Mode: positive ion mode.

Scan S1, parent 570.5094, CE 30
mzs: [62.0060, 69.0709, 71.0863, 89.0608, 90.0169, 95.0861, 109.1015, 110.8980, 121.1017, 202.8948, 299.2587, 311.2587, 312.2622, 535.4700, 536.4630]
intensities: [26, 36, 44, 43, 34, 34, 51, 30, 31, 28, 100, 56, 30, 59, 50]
ann: [null, "C5H9+", "C5H11+", null, null, "C7H11+", "C8H13+", null, "C9H13+", null, "C18H35O3+", "C19H35O3+", null, null, null]
Interpretation: C34H68NO5+; most likely C34H64O5 as [M+NH4]+. No structure assigned. Likely class: Glycerolipids. It comes off at 35.9 min.

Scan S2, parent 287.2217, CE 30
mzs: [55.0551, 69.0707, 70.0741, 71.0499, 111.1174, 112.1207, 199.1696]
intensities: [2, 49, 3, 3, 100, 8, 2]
ann: ["C4H7+", "C5H9+", null, "C4H7O+ (*C(=O)C(C)C)", "C8H15+", null, null]
Interpretation: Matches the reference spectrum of 2,2,4-Trimethyl-1,3-pentadienol diisobutyrate. Formula C16H30O4, ion [M+H]+, structure CC(C)C(=O)OCC(C)(C)C(OC(=O)C(C)C)C(C)C. It comes off at 35.9 min.

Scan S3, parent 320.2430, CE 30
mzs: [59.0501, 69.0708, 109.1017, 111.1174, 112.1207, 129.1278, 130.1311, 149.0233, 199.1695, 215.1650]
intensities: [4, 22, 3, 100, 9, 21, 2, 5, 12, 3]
ann: [null, "C5H9+", null, "C8H15+", null, "C8H17O+", null, null, "C12H23O2+", null]
Interpretation: C16H34NO5+; most likely C16H30O5 as [M+NH4]+. No structure assigned. It comes off at 35.9 min.

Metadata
Source given for the study: Reticulitermes speratus
Mass spectrometer: Q Exactive
Sample metadata: organism: Reticulitermes speratus; tissue: King food; isolate: KF_MT552
Repository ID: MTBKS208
